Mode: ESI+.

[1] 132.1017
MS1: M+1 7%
    (41.038 17) [C3H5+ loss of C3H9NO2]
    (43.054 15) [C3H7+ loss of C3H7NO2]
    (44.049 101) [C2H6N+ loss of C4H8O2]
    (69.070 76) [C5H9+ loss of CH5NO2]
    (86.096 999) [C5H12N+ loss of CH2O2]
    (132.102 35) [C6H14NO2+ (precursor)]
Result: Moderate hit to Leucine, CC(C)CC(N)C(=O)O; C6H13NO2 as [M+H]+. The formula is firmer than the structure. Ambiguous: Norleucine (CCCCC(N)C(=O)O) fits too. Compound class: Carboxylic acids and derivatives. tR 312 s. Energy setting: 50.

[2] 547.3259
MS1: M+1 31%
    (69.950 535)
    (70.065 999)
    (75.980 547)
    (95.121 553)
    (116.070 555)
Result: Unassigned. tR 314 s. Energy setting: 50.

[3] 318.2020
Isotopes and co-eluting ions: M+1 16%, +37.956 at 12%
    (55.051 19)
    (55.054 59) [C4H7+]
    (60.044 399) [C2H6NO+]
    (71.073 18)
    (72.081 999) [C4H10N+]
    (74.060 61) [C3H8NO+]
    (84.081 21)
    (86.096 385) [C5H12N+]
    (87.055 163) [C3H7N2O+]
    (98.097 20)
    (101.071 38)
    (114.091 140) [C6H12NO+]
    (128.107 54) [C7H14NO+]
    (159.113 678) [C7H15N2O2+]
    (173.128 323) [C8H17N2O2+]
    (187.107 28)
Result: Ion C14H28N3O5+, likely [M+H]+ of C14H27N3O5; structure open. Likely class: Carboxylic acids and derivatives. (p = 1.00). tR 311 s. Energy setting: 50.
Ranked candidates for C14H27N3O5 [M+H]+: Ser-Val-Leu, CC(C)CC(NC(=O)C(NC(=O)C(N)CO)C(C)C)C(=O)O (12%) | Ser-Leu-Val, CC(C)CC(NC(=O)C(N)CO)C(=O)NC(C(=O)O)C(C)C (6%) | Ser-Val-Ile, CCC(C)C(NC(=O)C(NC(=O)C(N)CO)C(C)C)C(=O)O (4%) | something else (78%)

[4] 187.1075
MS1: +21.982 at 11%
    (60.044 527) [C2H6NO+]
    (70.065 801) [C4H8N+]
    (72.081 999) [C4H10N+]
    (88.070 89)
    (159.114 233)
    (162.885 107)
Result: The ion is C8H15N2O3+. Likely class: Carboxylic acids and derivatives. (p = 1.00). tR 314 s. Energy setting: 50.
Ranked candidates for C8H14N2O3 [M+H]+: 3-(hydroxymethyl)-6-propan-2-ylpiperazine-2,5-dione, CC(C)C1NC(=O)C(CO)NC1=O (33%) | something else (67%)

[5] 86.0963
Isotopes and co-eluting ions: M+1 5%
    (41.038 276) [C3H5+ loss of C2H7N]
    (42.034 49) [C2H4N+ loss of C3H8]
    (43.054 218) [C3H7+ loss of C2H5N]
    (44.049 999) [C2H6N+ loss of C3H6]
    (57.057 88)
    (58.065 25)
    (69.070 409) [C5H9+ loss of NH3]
    (86.096 865) [C5H12N+ (precursor)]
Result: The ion is C5H12N+. May be an in-source fragment. (p = 1.00). tR 312 s. Energy setting: 50.

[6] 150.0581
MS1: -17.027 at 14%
    (54.057 43)
    (56.049 999) [C3H6N+ loss of C2H6O2S]
    (61.011 532) [C2H5S+ loss of C3H7NO2]
    (74.024 58) [C2H4NO2+ loss of C3H8S]
    (84.044 63) [C4H6NO+ loss of CH6OS]
    (87.026 123) [C4H7S+ loss of CH5NO2]
    (102.055 141) [C4H8NO2+ loss of CH4S]
    (104.052 340) [C4H10NS+ loss of CH2O2]
    (129.963 40)
    (133.032 222) [C5H9O2S+ loss of NH3]
    (150.057 63) [C5H12NO2S+ (precursor)]
Result: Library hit: Methionine; C5H11NO2S; [M+H]+; CSCCC(N)C(=O)O. (Organic acids and derivatives / Carboxylic acids and derivatives). tR 313 s. Energy setting: 50.

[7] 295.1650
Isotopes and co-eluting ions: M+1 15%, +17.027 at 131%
    (56.050 105) [C3H6N+]
    (69.070 109) [C5H9+]
    (70.065 73) [C4H8N+]
    (86.096 999) [C5H12N+]
    (88.895 45)
    (91.054 134) [C7H7+]
    (95.060 286) [C5H7N2+]
    (110.071 349)
    (112.112 229) [C7H14N+]
    (119.050 79) [C8H7O+]
    (136.051 45)
    (136.076 549) [C8H10NO+]
    (136.087 82)
    (138.103 225)
    (156.077 98)
    (165.055 84) [C9H9O3+]
    (234.125 73)
    (249.136 42)
Result: H-Leu-Tyr-OH, CC(C)CC(N)C(=O)NC(Cc1ccc(O)cc1)C(=O)O or a close isomer (C15H22N2O4, [M+H]+). Likely class: Carboxylic acids and derivatives. (p = 0.90). tR 313 s. Energy setting: 50.
Ranked candidates for C15H22N2O4 [M+H]+: H-Leu-Tyr-OH, CC(C)CC(N)C(=O)NC(Cc1ccc(O)cc1)C(=O)O (29%) | Ile-Tyr, CCC(C)C(N)C(=O)NC(Cc1ccc(O)cc1)C(=O)O (14%) | something else (57%)

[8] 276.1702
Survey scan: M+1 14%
    (67.054 49) [C5H7+]
    (84.081 620) [C5H10N+]
    (91.054 874) [C7H7+]
    (103.054 32)
    (112.076 166) [C6H10NO+]
    (113.035 90) [C4H5N2O2+]
    (120.081 606) [C8H10N+]
    (129.102 76) [C6H13N2O+]
    (130.065 117) [C9H8N+]
    (147.091 59) [C9H11N2+]
    (158.060 29)
    (175.086 378) [C10H11N2O+]
    (186.128 141) [C13H16N+ loss of C2H6N2O2]
    (203.082 86) [C11H11N2O2+ loss of C4H11N]
    (214.123 40)
    (231.149 276) [C14H19N2O+ loss of CH3NO]
    (259.144 999) [C15H19N2O2+ loss of NH3]
    (276.171 175) [C15H22N3O2+ (precursor)]
Result: The ion is C15H22N3O2+. Likely class: Carboxylic acids and derivatives. (p = 1.00). tR 310 s. Energy setting: 50.

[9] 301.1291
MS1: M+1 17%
    (81.045 44) [C4H5N2+]
    (82.052 171)
    (83.060 119) [C4H7N2+]
    (91.054 55) [C7H7+]
    (93.045 60) [C5H5N2+]
    (95.060 39)
    (107.049 61) [C7H7O+]
    (110.071 999) [C5H8N3+]
    (119.049 53) [C8H7O+]
    (122.071 19)
    (136.076 212) [C8H10NO+]
    (146.060 30)
    (166.061 79) [C7H8N3O2+]
    (177.077 18)
    (228.113 204) [C13H14N3O+ loss of C2H3NO2]
    (273.135 85) [C14H17N4O2+ loss of CO]
    (284.103 45) [C15H14N3O3+ loss of NH3]
    (301.129 320) [C15H17N4O3+ (precursor)]
Result: Ion C15H17N4O3+, likely [M+H]+ of C15H16N4O3; structure open. Likely class: Carboxylic acids and derivatives. (p = 0.93). tR 312 s. Energy setting: 50.
Ranked candidates: O=C1NC(Cc2cnc[nH]2)C(=O)NC1Cc1ccc(O)cc1 as [M+H]+ (in silico) (19%) | YH dipeptide, NC(Cc1ccc(O)cc1)C(=O)NC(Cc1cnc[nH]1)C(=O)O as [M+H-H2O]+ (5%) | something else (76%)

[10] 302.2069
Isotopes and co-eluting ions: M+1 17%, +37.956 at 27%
    (55.054 106) [C4H7+]
    (72.081 860) [C4H10N+]
    (81.044 59) [C4H5N2+]
    (82.052 208)
    (83.060 125) [C4H7N2+]
    (86.097 194) [C5H12N+]
    (91.054 70) [C7H7+]
    (107.049 62) [C7H7O+]
    (110.071 999) [C5H8N3+]
    (111.075 415)
    (132.102 106) [C6H14NO2+]
    (136.075 197) [C8H10NO+]
    (137.079 152)
    (143.118 137) [C7H15N2O+]
    (166.061 70) [C7H8N3O2+]
    (229.116 226)
    (274.138 125)
    (285.105 66)
Result: Ion C14H28N3O4+, likely [M+H]+ of C14H27N3O4; structure open. Likely class: Polypeptides. (p = 0.99). tR 311 s. Energy setting: 50.
Ranked candidates for C14H27N3O4 [M+H]+: Val-Ala-Ile, CCC(C)C(NC(=O)C(C)NC(=O)C(N)C(C)C)C(=O)O (22%) | Val-Ala-Leu, CC(C)CC(NC(=O)C(C)NC(=O)C(N)C(C)C)C(=O)O (11%) | something else (67%)

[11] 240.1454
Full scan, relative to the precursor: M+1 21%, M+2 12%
    (56.050 70) [C3H6N+]
    (60.056 40)
    (70.065 163) [C4H8N+]
    (71.049 197) [C4H7O+]
    (83.060 30)
    (84.081 28)
    (99.068 34)
    (110.071 38)
    (111.055 343) [C5H7N2O+]
    (116.944 18)
    (139.050 212) [C6H7N2O2+]
    (151.086 28)
    (153.102 137) [C8H13N2O+ loss of C2H5N3O]
    (163.086 32)
    (180.112 26)
    (181.097 999) [C9H13N2O2+ loss of CH5N3]
    (223.119 144) [C10H15N4O2+ loss of NH3]
    (240.145 161) [C10H18N5O2+ (precursor)]
Result: The ion is C10H18N5O2+. (p = 0.97). tR 311 s. Energy setting: 50.

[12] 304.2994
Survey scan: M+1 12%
    (58.065 346) [C3H8N+]
    (70.065 16)
    (91.054 999) [C7H7+]
    (98.060 67)
    (120.080 45) [C8H10N+]
    (129.052 17)
    (172.113 19)
    (212.237 210) [C14H30N+ loss of C7H8]
    (217.134 71)
    (245.128 152)
    (304.299 321) [C21H38N+ (precursor)]
Result: The ion is C21H38N+. Likely class: Benzene and substituted derivatives. (p = 1.00). tR 311 s. Energy setting: 50.

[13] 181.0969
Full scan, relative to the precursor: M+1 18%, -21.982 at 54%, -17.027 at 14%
    (62.905 46)
    (70.065 517) [C4H8N+]
    (71.049 64) [C4H7O+]
    (84.044 252) [C4H6NO+ loss of C5H7NO]
    (87.044 98) [C4H7O2+ loss of C5H6N2]
    (95.061 102) [C5H7N2+ loss of C4H6O2]
    (111.056 71) [C5H7N2O+ loss of C4H6O]
    (125.071 999) [C6H9N2O+ loss of C3H4O]
    (136.050 64)
    (153.088 46)
    (153.101 240) [C8H13N2O+ loss of CO]
    (181.097 912) [C9H13N2O2+ (precursor)]
Result: The ion is C9H13N2O2+. (p = 1.00). tR 313 s. Energy setting: 50.

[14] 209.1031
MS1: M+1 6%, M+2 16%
    (70.065 591) [C4H8N+]
    (81.045 44) [C4H5N2+]
    (82.053 287)
    (83.060 67) [C4H7N2+]
    (84.081 225) [C5H10N+]
    (93.045 41) [C5H5N2+]
    (95.060 83) [C5H7N2+]
    (98.060 45) [C5H8NO+]
    (110.071 999) [C5H8N3+ loss of C4H5NO2]
    (112.075 44)
    (125.071 553) [C6H9N2O+ loss of C3H4N2O]
    (136.087 325) [C7H10N3+ loss of C2H3NO2]
    (154.074 195) [C7H10N2O2+•]
    (166.060 126) [C7H8N3O2+ loss of C2H5N]
    (181.108 163) [C8H13N4O+ loss of CO]
    (181.134 74)
    (192.077 62) [C9H10N3O2+ loss of NH3]
    (209.103 332) [C9H13N4O2+ (precursor)]
Result: The ion is C9H13N4O2+. Likely class: Carboxylic acids and derivatives. (p = 0.99). tR 313 s. Energy setting: 50.

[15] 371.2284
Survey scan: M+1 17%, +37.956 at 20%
    (55.054 15)
    (58.065 10)
    (59.073 10)
    (70.065 999) [C4H8N+]
    (72.081 147) [C4H10N+]
    (84.044 10)
    (118.086 244) [C5H12NO2+]
    (125.071 15)
    (127.086 598) [C6H11N2O+]
    (128.070 13)
    (155.081 393) [C7H11N2O2+]
    (167.118 22)
    (169.133 33)
    (194.128 10)
    (195.113 123) [C10H15N2O2+]
    (197.129 19)
    (226.155 25)
    (254.161 123) [C13H22N2O3+•]
Result: Ion C17H31N4O5+, likely [M+H]+ of C17H30N4O5; structure open. Likely class: Polypeptides. (p = 0.99). tR 313 s. Energy setting: 50.
Ranked candidates for C17H30N4O5 [M+H]+: CC(C)C(NC(=O)C(NC(=O)C1CCCN1C(=O)CN)C(C)C)C(=O)O (in silico) (22%) | something else (78%)

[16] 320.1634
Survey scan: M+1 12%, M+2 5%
    (56.049 604) [C3H6N+]
    (61.011 570) [C2H5S+]
    (69.070 117) [C5H9+]
    (71.085 136) [C5H11+]
    (74.060 59) [C3H8NO+]
    (86.096 999) [C5H12N+]
    (89.042 47) [C4H9S+]
    (96.081 34)
    (98.096 17)
    (104.053 619) [C4H10NS+]
    (124.112 123) [C8H14N+]
    (132.048 34)
    (141.102 42) [C7H13N2O+]
    (143.118 34)
    (169.134 49) [C9H17N2O+]
    (172.115 743) [C9H18NS+]
    (189.123 88) [C8H17N2O3+]
    (217.137 645) [C10H21N2OS+]
Result: Ion C13H26N3O4S+, likely [M+H]+ of C13H25N3O4S; structure open. Likely class: Carboxylic acids and derivatives. (p = 1.00). tR 311 s. Energy setting: 50.
Ranked candidates for C13H25N3O4S [M+H]+: Met-Ile-Gly, CCC(C)C(NC(=O)C(N)CCSC)C(=O)NCC(=O)O (35%) | Met-Leu-Gly, CSCCC(N)C(=O)NC(CC(C)C)C(=O)NCC(=O)O (8%) | something else (57%)

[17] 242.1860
    (69.070 210) [C5H9+]
    (73.040 98) [C2H5N2O+]
    (84.081 642) [C5H10N+]
    (85.039 457) [C3H5N2O+]
    (86.096 542) [C5H12N+]
    (96.081 106) [C6H10N+]
    (98.060 90) [C5H8NO+]
    (112.076 243) [C6H10NO+]
    (113.035 223) [C4H5N2O2+]
    (113.107 268) [C6H13N2+]
    (127.087 147) [C6H11N2O+]
    (141.102 381) [C7H13N2O+]
    (155.081 198) [C7H11N2O2+ loss of C5H13N]
    (197.165 220) [C11H21N2O+ loss of CH3NO]
    (225.159 999) [C12H21N2O2+ loss of NH3]
    (242.187 183) [C12H24N3O2+ (precursor)]
Result: Ion C12H24N3O2+, likely [M+H]+ of C12H23N3O2; structure open. (p = 0.73). tR 312 s. Energy setting: 50.
Ranked candidates for C12H23N3O2 [M+H]+: 3-(4-aminobutyl)-6-(2-methylpropyl)piperazine-2,5-dione, CC(C)CC1NC(=O)C(CCCCN)NC1=O (34%) | 3-(4-aminobutyl)-6-[(2S)-butan-2-yl]piperazine-2,5-dione, CCC(C)C1NC(=O)C(CCCCN)NC1=O (in silico) (12%) | something else (54%)

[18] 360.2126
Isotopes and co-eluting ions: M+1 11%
    (69.070 40) [C5H9+]
    (70.065 81) [C4H8N+]
    (72.081 55) [C4H10N+]
    (84.044 55) [C4H6NO+]
    (84.081 68) [C5H10N+]
    (86.096 999) [C5H12N+]
    (91.054 26)
    (102.055 22) [C4H8NO2+]
    (118.086 17) [C5H12NO2+]
    (158.010 15)
    (197.129 19)
    (199.180 80)
    (201.124 33) [C9H17N2O3+]
    (202.249 13)
    (215.140 27)
    (247.128 15)
    (277.890 13)
    (311.804 13)
Result: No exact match. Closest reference: Leu-Glu, CC(C)CC(N)C(=O)NC(CCC(=O)O)C(=O)O ([M+H]+ 261.1445), shifted by +99.0684 (+C5H9NO). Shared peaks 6, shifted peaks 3. That gives C16H29N3O6 ([M+H]+). The scaffold is a hypothesis. tR 311 s. Energy setting: 50.

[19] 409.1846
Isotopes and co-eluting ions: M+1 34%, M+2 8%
    (86.097 441) [C5H12N+]
    (110.072 519) [C5H8N3+]
    (120.081 649) [C8H10N+]
    (409.184 999) [C17H30KN4O5+ (precursor)]
Result: Ion C17H30KN4O5+, likely [M+K]+ of C17H30N4O5; structure open. Likely class: Polypeptides. Another ion of the same compound would help confirm this. (p = 0.92). tR 312 s. Energy setting: 50.

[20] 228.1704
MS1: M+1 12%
    (55.054 66) [C4H7+]
    (67.054 56) [C5H7+]
    (69.070 40)
    (70.065 72) [C4H8N+]
    (72.081 459) [C4H10N+]
    (82.065 135) [C5H8N+]
    (84.081 524) [C5H10N+]
    (85.040 210) [C3H5N2O+]
    (99.092 385) [C5H11N2+]
    (112.075 186) [C6H10NO+]
    (113.035 85) [C4H5N2O2+]
    (127.086 573) [C6H11N2O+]
    (138.128 177) [C9H16N+ loss of C2H6N2O2]
    (156.090 49)
    (166.123 38)
    (183.149 306) [C10H19N2O+ loss of CH3NO]
    (211.144 999) [C11H19N2O2+ loss of NH3]
    (228.170 228) [C11H22N3O2+ (precursor)]
Result: The ion is C11H22N3O2+. Likely class: Carboxylic acids and derivatives. (p = 0.97). tR 314 s. Energy setting: 50.
Ranked candidates for C11H21N3O2 [M+H]+: 3-(4-aminobutyl)-6-propan-2-ylpiperazine-2,5-dione, CC(C)C1NC(=O)C(CCCCN)NC1=O (in silico) (10%) | something else (90%)

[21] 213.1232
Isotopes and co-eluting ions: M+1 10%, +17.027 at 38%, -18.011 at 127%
    (68.049 16)
    (70.065 999) [C4H8N+]
    (72.081 39)
    (84.044 43) [C4H6NO+]
    (86.096 39)
    (116.071 82) [C5H10NO2+ loss of C5H7NO]
    (116.985 15)
    (135.092 22)
    (139.122 19)
    (167.081 15)
    (195.076 23)
    (213.122 72) [C10H17N2O3+ (precursor)]
Result: The ion is C10H17N2O3+. Likely class: Carboxylic acids and derivatives. May be an in-source fragment. (p = 1.00). tR 312 s. Energy setting: 50.

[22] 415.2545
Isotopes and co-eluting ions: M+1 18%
    (55.054 26)
    (56.049 18)
    (70.065 999) [C4H8N+]
    (72.081 294) [C4H10N+]
    (74.060 94) [C3H8NO+]
    (86.097 33)
    (127.087 27)
    (153.102 16)
    (155.080 18)
    (169.134 146) [C9H17N2O+]
    (171.112 122) [C8H15N2O2+]
    (181.097 17)
    (197.128 69) [C10H17N2O2+]
    (199.107 93) [C9H15N2O3+]
    (314.207 26)
Result: Ion C19H35N4O6+, likely [M+H]+ of C19H34N4O6; structure open. Likely class: Polypeptides. (p = 1.00). tR 310 s. Energy setting: 50.
Ranked candidates for C19H34N4O6 [M+H]+: CC(C)C(NC(=O)C(NC(=O)C1CCCN1C(=O)C(N)C(C)O)C(C)C)C(=O)O (in silico) (21%) | something else (79%)

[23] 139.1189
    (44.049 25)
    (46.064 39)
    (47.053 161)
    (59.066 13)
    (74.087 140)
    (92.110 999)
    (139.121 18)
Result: Unassigned. tR 311 s. Energy setting: 50.

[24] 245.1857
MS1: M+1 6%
    (56.049 117) [C3H6N+]
    (61.010 151)
    (69.070 105) [C5H9+]
    (70.065 45) [C4H8N+]
    (71.085 51) [C5H11+]
    (84.081 17)
    (86.096 999) [C5H12N+]
    (89.042 13)
    (96.081 10)
    (98.096 12)
    (104.053 100)
    (120.080 21)
    (124.112 28)
    (132.102 18)
    (141.103 12)
    (172.115 114)
    (181.098 13)
    (217.137 22)
Result: Ion C12H25N2O3+, likely [M+H]+ of C12H24N2O3; structure open. Likely class: Carboxylic acids and derivatives. (p = 0.99). tR 312 s. Energy setting: 50.

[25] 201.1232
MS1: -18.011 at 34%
    (56.049 281) [C3H6N+]
    (60.044 334) [C2H6NO+]
    (72.081 883) [C4H10N+]
    (74.060 490) [C3H8NO+]
    (86.096 999) [C5H12N+]
    (87.055 225) [C3H7N2O+]
    (137.064 196)
    (173.128 338) [C8H17N2O2+ loss of CO]
Result: The ion is C9H17N2O3+. Likely class: Carboxylic acids and derivatives. (p = 1.00). tR 311 s. Energy setting: 50.

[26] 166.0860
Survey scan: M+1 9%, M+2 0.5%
    (79.054 18) [C6H7+ loss of C3H5NO2]
    (93.070 27) [C7H9+ loss of C2H3NO2]
    (103.054 130) [C8H7+ loss of CH5NO2]
    (107.049 29) [C7H7O+ loss of C2H5NO]
    (120.081 999) [C8H10N+ loss of CH2O2]
    (131.050 26) [C9H7O+ loss of H2O + NH3]
Result: Level 2: Phenylalanine | C9H11NO2 | [M+H]+ | NC(Cc1ccccc1)C(=O)O. Belongs to Carboxylic acids and derivatives. tR 310 s. Energy setting: 50.

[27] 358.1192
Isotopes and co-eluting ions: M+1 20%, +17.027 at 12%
    (70.065 999) [C4H8N+]
    (84.044 441) [C4H6NO+]
    (86.097 891) [C5H12N+]
    (107.144 370)
    (179.138 354)
    (227.998 421)
Result: Ion C13H25KN3O4S+, likely [M+K]+ of C13H25N3O4S; structure open. Likely class: Carboxylic acids and derivatives. Another ion of the same compound would help confirm this. (p = 0.93). tR 310 s. Energy setting: 50.

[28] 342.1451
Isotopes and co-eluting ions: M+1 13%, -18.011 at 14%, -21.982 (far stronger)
    (61.030 80)
    (70.065 645) [C4H8N+]
    (72.081 192) [C4H10N+]
    (86.096 319) [C5H12N+]
    (98.021 130) [C2H5NNaO2+]
    (98.096 128) [C6H12N+]
    (126.035 295) [C4H9NNaS+]
    (130.166 91)
    (183.150 147) [C10H19N2O+]
    (211.104 103) [C8H16N2NaO3+]
    (342.145 999) [C13H25N3NaO4S+ (precursor)]
Result: Ion C13H25N3NaO4S+, likely [M+Na]+ of C13H25N3O4S; structure open. Likely class: Carboxylic acids and derivatives. Another ion of the same compound would help confirm this. (p = 0.93). tR 313 s. Energy setting: 50.

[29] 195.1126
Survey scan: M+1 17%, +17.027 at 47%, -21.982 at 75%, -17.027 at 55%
    (55.054 16) [C4H7+]
    (67.054 17) [C5H7+]
    (70.065 410) [C4H8N+]
    (80.050 15)
    (82.065 23) [C5H8N+]
    (84.044 49) [C4H6NO+]
    (84.081 31) [C5H10N+]
    (97.076 14)
    (98.060 285) [C5H8NO+ loss of C5H7NO]
    (111.055 22) [C5H7N2O+ loss of C5H8O]
    (111.092 14)
    (122.096 49) [C8H12N+ loss of C2H3NO2]
    (125.071 302) [C6H9N2O+ loss of C4H6O]
    (139.086 86) [C7H11N2O+ loss of C3H4O]
    (149.108 14)
    (154.074 38)
    (167.118 283) [C9H15N2O+ loss of CO]
    (195.113 999) [C10H15N2O2+ (precursor)]
Result: The ion is C10H15N2O2+. Likely class: Carboxylic acids and derivatives. (p = 1.00). tR 313 s. Energy setting: 50.

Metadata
Species: Escherichia coli
Acquired on: Thermo Orbitrap Exploris 240
Time: 4 h
Material: culture supernatant
Treatment: untreated growth control
Strain: clinical isolate
Data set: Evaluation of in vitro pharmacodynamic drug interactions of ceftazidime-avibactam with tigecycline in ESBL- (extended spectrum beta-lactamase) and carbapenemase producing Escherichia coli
